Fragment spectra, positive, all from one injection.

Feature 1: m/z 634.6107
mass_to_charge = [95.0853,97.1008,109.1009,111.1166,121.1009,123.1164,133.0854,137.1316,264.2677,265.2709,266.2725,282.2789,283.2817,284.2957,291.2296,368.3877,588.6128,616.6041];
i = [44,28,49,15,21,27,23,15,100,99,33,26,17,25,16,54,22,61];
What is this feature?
Fragments are those of a ceramide. Mass fits Cer 18:1;O2/23:1, C41H79NO3, as [M+H]+. Double-bond positions are not determined. Retention time: 3747 s.
Peak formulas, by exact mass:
- 95.0853: C7H11+
- 97.1008: C7H13+
- 109.1009: C8H13+
- 111.1166: C8H15+
- 121.1009: C9H13+
- 123.1164: C9H15+
- 137.1316: C10H17+
- 264.2677: C18H34N+
- 282.2789: C18H36NO+
- 291.2296: C19H31O2+
- 368.3877: C24H50NO+
- 616.6041: C41H78NO2+

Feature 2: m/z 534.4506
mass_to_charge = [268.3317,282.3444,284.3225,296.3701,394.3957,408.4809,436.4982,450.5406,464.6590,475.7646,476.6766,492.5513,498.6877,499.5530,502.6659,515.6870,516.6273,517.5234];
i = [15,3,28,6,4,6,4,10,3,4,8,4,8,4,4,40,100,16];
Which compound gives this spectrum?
Unknown. Retention time: 3764 s.

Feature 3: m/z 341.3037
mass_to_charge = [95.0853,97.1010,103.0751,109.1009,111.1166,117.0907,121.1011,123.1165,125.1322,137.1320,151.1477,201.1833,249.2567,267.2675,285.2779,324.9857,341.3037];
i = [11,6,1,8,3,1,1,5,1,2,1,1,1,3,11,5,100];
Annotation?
The ion is C21H41O3+. Retention time: 3776 s.
Peak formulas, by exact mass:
- 95.0853: C7H11+
- 97.1010: C7H13+
- 103.0751: C5H11O2+
- 109.1009: C8H13+
- 111.1166: C8H15+
- 117.0907: C6H13O2+
- 121.1011: C9H13+
- 123.1165: C9H15+
- 125.1322: C9H17+
- 137.1320: C10H17+
- 151.1477: C11H19+
- 201.1833: C12H25O2+
- 249.2567: C18H33+
- 267.2675: C18H35O+
- 285.2779: C18H37O2+
- 341.3037: precursor

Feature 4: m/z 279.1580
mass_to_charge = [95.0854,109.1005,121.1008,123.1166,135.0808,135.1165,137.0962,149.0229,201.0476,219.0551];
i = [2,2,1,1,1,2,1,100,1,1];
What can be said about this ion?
Neutral formula C16H22O4 ([M+H]+); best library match Dibutyl phthalate, SMILES CCCCOC(=O)c1ccccc1C(=O)OCCCC. A positional isomer or stereoisomer could give the same spectrum. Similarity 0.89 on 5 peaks. Retention time: 3779 s.
Peak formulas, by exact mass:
- 95.0854: C7H11+
- 109.1005: C8H13+
- 121.1008: C9H13+
- 123.1166: C9H15+
- 135.1165: C10H15+
- 137.0962: C9H13O+
- 149.0229: C8H5O3+

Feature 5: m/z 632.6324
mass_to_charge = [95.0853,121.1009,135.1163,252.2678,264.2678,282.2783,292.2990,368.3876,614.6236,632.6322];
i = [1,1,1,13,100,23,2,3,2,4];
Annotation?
[M+H-H2O]+ of Cer 18:1;O2/24:0, C42H83NO3 (rule-based lipid annotation). Retention time: 3784 s.
Peak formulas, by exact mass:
- 252.2678: C17H34N+
- 264.2678: C18H34N+
- 282.2783: C18H36NO+
- 632.6322: precursor

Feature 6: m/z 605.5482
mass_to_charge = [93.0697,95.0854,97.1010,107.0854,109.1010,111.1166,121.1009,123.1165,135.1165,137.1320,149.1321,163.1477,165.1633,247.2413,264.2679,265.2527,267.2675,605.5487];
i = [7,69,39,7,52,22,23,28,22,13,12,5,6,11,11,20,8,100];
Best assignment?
The ion is C39H73O4+. Likely class: Glycerolipids. Retention time: 3786 s.
Peak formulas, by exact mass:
- 93.0697: C7H9+
- 95.0854: C7H11+
- 97.1010: C7H13+
- 107.0854: C8H11+
- 109.1010: C8H13+
- 111.1166: C8H15+
- 121.1009: C9H13+
- 123.1165: C9H15+
- 135.1165: C10H15+
- 137.1320: C10H17+
- 149.1321: C11H17+
- 163.1477: C12H19+
- 165.1633: C12H21+
- 247.2413: C18H31+
- 265.2527: C18H33O+
- 267.2675: C18H35O+
- 605.5487: precursor

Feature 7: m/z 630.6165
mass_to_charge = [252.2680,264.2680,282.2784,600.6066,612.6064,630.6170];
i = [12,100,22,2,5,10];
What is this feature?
The ion is C42H80NO2+. Retention time: 3797 s.
Peak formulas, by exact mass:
- 252.2680: C17H34N+
- 264.2680: C18H34N+
- 282.2784: C18H36NO+
- 612.6064: C42H78NO+
- 630.6170: precursor

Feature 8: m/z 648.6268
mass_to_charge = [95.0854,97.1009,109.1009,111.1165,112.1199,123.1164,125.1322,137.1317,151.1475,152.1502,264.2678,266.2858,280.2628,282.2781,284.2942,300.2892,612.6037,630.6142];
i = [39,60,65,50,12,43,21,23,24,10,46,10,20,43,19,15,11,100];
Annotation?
Level 3: Cer 18:1;O2/24:1 | C42H81NO3 | [M+H]+. Retention time: 3798 s.
Peak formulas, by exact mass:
- 95.0854: C7H11+
- 97.1009: C7H13+
- 109.1009: C8H13+
- 111.1165: C8H15+
- 123.1164: C9H15+
- 125.1322: C9H17+
- 137.1317: C10H17+
- 151.1475: C11H19+
- 264.2678: C18H34N+
- 280.2628: C18H34NO+
- 282.2781: C18H36NO+
- 284.2942: C18H38NO+
- 300.2892: C18H38NO2+
- 612.6037: C42H78NO+
- 630.6142: C42H80NO2+

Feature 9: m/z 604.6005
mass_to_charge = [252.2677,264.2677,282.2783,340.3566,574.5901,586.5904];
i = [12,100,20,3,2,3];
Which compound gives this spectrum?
Level 3: Cer 18:1;O2/22:0 | C40H79NO3 | [M+H-H2O]+. Double-bond positions are not determined. Retention time: 3801 s.
Peak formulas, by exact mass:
- 252.2677: C17H34N+
- 264.2677: C18H34N+
- 282.2783: C18H36NO+

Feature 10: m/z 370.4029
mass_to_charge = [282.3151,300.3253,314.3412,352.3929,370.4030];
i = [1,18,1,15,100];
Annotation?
The ion is C24H52NO+. Retention time: 3850 s.
Peak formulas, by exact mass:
- 282.3151: C19H40N+
- 300.3253: C19H42NO+
- 314.3412: C20H44NO+
- 352.3929: C24H50N+
- 370.4030: precursor

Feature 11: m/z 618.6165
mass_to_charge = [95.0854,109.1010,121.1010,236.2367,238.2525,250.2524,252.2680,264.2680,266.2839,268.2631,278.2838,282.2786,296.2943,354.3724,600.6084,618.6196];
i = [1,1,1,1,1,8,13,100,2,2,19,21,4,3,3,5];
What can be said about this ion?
Head-group and chain ions give ceramide: Cer 18:1;O2/23:0, C41H81NO3, [M+H-H2O]+. Retention time: 3856 s.
Peak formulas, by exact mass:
- 250.2524: C17H32N+
- 252.2680: C17H34N+
- 264.2680: C18H34N+
- 278.2838: C19H36N+
- 282.2786: C18H36NO+
- 618.6196: precursor

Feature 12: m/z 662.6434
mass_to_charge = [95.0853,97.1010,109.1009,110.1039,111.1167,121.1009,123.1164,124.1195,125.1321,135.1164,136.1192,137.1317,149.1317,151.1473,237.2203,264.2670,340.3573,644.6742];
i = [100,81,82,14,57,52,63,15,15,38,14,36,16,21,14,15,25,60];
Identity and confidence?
Lipid Cer 43:2;O2 (C43H83NO3, [M+H]+); chains and positions are not fixed. Retention time: 3865 s.
Peak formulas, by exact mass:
- 95.0853: C7H11+
- 97.1010: C7H13+
- 109.1009: C8H13+
- 111.1167: C8H15+
- 121.1009: C9H13+
- 123.1164: C9H15+
- 125.1321: C9H17+
- 135.1164: C10H15+
- 137.1317: C10H17+
- 149.1317: C11H17+
- 151.1473: C11H19+
- 237.2203: C16H29O+
- 264.2670: C18H34N+
- 340.3573: C22H46NO+

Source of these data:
Species: Homo sapiens
Acquired on: LTQ Orbitrap Velos
Time: 24 h
Treatment: mock infection (control)
Material: primary lung fibroblasts
Method: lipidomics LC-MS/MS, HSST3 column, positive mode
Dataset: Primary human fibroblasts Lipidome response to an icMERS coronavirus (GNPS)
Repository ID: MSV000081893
